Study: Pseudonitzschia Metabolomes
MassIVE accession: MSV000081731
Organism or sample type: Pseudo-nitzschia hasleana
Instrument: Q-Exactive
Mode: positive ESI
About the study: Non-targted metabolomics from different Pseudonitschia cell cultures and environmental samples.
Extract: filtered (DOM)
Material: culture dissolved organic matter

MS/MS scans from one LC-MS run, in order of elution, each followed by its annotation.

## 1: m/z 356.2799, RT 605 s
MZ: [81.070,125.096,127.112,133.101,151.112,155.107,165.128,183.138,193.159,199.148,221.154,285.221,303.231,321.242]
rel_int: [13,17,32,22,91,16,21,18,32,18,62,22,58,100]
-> Assigned ions: 321.242 C20H33O3+, 151.112 C10H15O+. Ion C20H38NO4+, likely [M+NH4]+ of C20H34O4; structure open.

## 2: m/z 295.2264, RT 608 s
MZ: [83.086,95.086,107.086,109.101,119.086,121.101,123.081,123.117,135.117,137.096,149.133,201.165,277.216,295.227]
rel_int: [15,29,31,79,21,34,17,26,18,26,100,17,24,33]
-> Fragments: 149.133 C11H17+, 137.096 C9H13O+, 121.101 C9H13+, 109.101 C8H13+, 107.086 C8H11+, 95.086 C7H11+. Composition C18H31O3+; not identified further.

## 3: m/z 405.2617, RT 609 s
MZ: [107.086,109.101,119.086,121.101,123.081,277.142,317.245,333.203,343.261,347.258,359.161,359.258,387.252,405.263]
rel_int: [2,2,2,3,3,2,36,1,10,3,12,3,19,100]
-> Ion C22H38NaO5+, likely [M+Na]+ of C22H38O5; structure open.

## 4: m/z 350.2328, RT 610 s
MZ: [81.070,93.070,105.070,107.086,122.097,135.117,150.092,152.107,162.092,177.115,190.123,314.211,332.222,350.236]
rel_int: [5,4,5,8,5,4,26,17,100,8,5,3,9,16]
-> Main product ions: 162.092 C10H12NO+, 152.107 C9H14NO+, 150.092 C9H12NO+. Composition C20H32NO4+; not identified further.

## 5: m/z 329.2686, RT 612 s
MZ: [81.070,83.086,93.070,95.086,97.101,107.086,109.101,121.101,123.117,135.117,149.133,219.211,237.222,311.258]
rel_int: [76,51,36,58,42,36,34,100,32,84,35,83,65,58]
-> Ion C19H37O4+, likely [M+H]+ of C19H36O4; structure open. Class: Glycerolipids.

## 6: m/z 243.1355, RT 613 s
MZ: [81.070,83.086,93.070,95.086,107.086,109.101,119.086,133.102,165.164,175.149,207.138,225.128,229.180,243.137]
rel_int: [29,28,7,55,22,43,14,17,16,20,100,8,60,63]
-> Composition C14H20NaO2+; not identified further. This ion alone may not settle the call.

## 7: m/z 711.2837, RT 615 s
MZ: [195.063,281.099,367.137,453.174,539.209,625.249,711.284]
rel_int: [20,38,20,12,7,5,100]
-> Assigned ions: 367.137 C16H24NaO8+, 281.099 C12H18NaO6+, 195.063 C8H12NaO4+. Composition C32H48NaO16+; not identified further.

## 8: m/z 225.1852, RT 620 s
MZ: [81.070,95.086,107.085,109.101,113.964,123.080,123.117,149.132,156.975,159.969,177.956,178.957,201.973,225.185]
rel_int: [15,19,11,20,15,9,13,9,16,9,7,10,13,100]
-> Peaks explained: 123.117 C9H15+, 109.101 C8H13+, 95.086 C7H11+, 81.070 C6H9+. Composition C14H25O2+; not identified further.

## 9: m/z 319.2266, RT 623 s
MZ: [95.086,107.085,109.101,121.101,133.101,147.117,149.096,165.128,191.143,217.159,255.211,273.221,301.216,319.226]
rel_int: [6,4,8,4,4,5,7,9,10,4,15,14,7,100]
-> Fragments: 273.221 C19H29O+, 255.211 C19H27+, 191.143 C13H19O+, 165.128 C11H17O+, 149.096 C10H13O+, 109.101 C8H13+. Composition C20H31O3+; not identified further. Class: Prenol lipids.

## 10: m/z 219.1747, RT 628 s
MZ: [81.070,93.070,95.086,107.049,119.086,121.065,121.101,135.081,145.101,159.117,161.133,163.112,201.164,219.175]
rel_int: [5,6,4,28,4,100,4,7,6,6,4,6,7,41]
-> Main product ions: 121.065 C8H9O+, 107.049 C7H7O+. Composition C15H23O+; not identified further.

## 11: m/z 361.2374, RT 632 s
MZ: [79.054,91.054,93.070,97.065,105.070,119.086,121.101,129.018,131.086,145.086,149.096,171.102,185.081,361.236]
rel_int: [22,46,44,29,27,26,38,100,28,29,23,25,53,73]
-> Peaks explained: 185.081 C9H13O4+, 129.018 C5H5O4+. Composition C22H33O4+; not identified further.

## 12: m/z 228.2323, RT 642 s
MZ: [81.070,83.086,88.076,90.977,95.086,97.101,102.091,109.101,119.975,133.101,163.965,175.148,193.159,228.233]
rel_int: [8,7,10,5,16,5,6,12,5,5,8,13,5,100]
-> Assigned ions: 109.101 C8H13+, 95.086 C7H11+. Ion C14H30NO+, likely [M+H]+ of C14H29NO; structure open.
Possible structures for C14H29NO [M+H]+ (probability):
- Tetradecanamide, CCCCCCCCCCCCCC(N)=O: 0.17
- NN-Dimethyllauramide, CCCCCCCCCCCC(=O)N(C)C: 0.04
- not listed: 0.79

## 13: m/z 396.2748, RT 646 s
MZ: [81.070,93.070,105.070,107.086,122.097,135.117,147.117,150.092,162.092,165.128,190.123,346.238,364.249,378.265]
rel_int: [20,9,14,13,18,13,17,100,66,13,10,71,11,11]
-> Fragment formulas: 346.238 C21H32NO3+, 162.092 C10H12NO+, 150.092 C9H12NO+. Ion C22H38NO5+, likely [M+H]+ of C22H37NO5; structure open.

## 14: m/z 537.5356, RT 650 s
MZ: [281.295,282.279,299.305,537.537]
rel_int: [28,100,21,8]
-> Fragment formulas: 282.279 C18H36NO+, 281.295 C18H37N2+. Ion C34H69N2O2+, likely [M+H]+ of C34H68N2O2; structure open. Class: Fatty Acyls.
Possible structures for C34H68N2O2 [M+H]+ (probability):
- N-[2-(hexadecanoylamino)ethyl]hexadecanamide, CCCCCCCCCCCCCCCC(=O)NCCNC(=O)CCCCCCCCCCCCCCC: 0.52
- 2-hexyl-N-[2-(2-hexyldecanoylamino)ethyl]decanamide, CCCCCCCCC(CCCCCC)C(=O)NCCNC(=O)C(CCCCCC)CCCCCCCC: 0.04
- not listed: 0.44

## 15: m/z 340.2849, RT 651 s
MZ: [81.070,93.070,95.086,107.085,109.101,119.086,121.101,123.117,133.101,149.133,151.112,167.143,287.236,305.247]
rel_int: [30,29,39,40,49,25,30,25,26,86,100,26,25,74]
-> Main product ions: 151.112 C10H15O+, 149.133 C11H17+, 121.101 C9H13+, 109.101 C8H13+, 107.085 C8H11+, 95.086 C7H11+. Ion C20H38NO3+, likely [M+NH4]+ of C20H34O3; structure open.

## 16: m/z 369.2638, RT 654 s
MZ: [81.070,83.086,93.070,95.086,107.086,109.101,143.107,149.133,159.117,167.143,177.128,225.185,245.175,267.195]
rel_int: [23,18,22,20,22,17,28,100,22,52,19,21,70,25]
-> Peaks explained: 245.175 C13H25O4+, 167.143 C11H19O+, 149.133 C11H17+. Composition C21H37O5+; not identified further.

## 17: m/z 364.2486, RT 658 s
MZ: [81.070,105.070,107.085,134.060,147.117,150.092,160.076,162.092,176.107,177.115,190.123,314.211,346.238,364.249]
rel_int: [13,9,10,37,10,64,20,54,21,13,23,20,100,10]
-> Main product ions: 346.238 C21H32NO3+, 162.092 C10H12NO+, 150.092 C9H12NO+, 134.060 C8H8NO+. Composition C21H34NO4+; not identified further.

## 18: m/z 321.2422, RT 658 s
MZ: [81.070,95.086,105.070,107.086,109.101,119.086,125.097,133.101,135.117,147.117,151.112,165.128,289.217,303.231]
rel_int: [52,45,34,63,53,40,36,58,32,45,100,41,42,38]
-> Fragments: 151.112 C10H15O+, 107.086 C8H11+. Ion C20H33O3+, likely [M+H]+ of C20H32O3; structure open.

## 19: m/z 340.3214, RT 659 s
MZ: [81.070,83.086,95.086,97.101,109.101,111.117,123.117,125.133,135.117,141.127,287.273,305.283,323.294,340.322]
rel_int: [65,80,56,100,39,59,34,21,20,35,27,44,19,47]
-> Composition C21H42NO2+; not identified further.

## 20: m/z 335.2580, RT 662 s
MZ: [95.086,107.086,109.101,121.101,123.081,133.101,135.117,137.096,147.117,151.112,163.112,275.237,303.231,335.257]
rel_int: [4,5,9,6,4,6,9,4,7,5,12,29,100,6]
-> Assigned ions: 303.231 C20H31O2+, 275.237 C19H31O+, 163.112 C11H15O+. Ion C21H35O3+, likely [M+H]+ of C21H34O3; structure open.

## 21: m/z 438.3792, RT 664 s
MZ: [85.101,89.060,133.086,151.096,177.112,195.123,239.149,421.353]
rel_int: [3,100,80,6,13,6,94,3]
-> Peaks explained: 239.149 C10H23O6+, 195.123 C8H19O5+, 151.096 C6H15O4+. Ion C23H52NO6+, likely [M+NH4]+ of C23H48O6; structure open. Class: Organooxygen compounds.
Possible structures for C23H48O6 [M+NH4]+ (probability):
- 2-[2-[2-[2-(2-tridecoxyethoxy)ethoxy]ethoxy]ethoxy]ethanol, CCCCCCCCCCCCCOCCOCCOCCOCCOCCO: 0.22
- CCCCCCCCCCCC(C)OCCOCCOCCOCCOCCO (in silico): 0.05
- not listed: 0.73

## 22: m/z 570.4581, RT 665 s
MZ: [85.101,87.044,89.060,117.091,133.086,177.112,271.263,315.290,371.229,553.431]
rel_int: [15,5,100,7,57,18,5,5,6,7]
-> Peaks explained: 177.112 C8H17O4+, 133.086 C6H13O3+, 89.060 C4H9O2+, 85.101 C6H13+. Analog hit: Polidocanol | CCCCCCCCCCCCOCCOCCOCCOCCOCCOCCOCCOCCOCCO | [M+NH4]+ | delta -30.0106 | -CH2O. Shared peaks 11, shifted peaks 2. Formula C29H60O9, [M+NH4]+. The formula is firmer than the structure.

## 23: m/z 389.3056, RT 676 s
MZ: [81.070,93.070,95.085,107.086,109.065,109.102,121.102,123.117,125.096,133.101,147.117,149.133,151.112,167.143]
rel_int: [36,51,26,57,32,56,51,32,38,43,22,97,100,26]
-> Main product ions: 151.112 C10H15O+, 149.133 C11H17+, 109.102 C8H13+, 107.086 C8H11+. Composition C25H41O3+; not identified further.

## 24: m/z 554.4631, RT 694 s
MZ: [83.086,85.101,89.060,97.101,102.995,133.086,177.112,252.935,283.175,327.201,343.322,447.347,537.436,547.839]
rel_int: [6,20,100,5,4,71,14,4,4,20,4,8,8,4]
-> Assigned ions: 537.436 C29H61O8+, 327.201 C14H31O8+, 85.101 C6H13+, 83.086 C6H11+. Ion C29H64NO8+, likely [M+NH4]+ of C29H60O8; structure open. Class: Organooxygen compounds.
Possible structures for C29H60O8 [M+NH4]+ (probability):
- CCCCCCCCCCCCCCCOCCOCCOCCOCCOCCOCCOCCO: 0.48
- not listed: 0.52
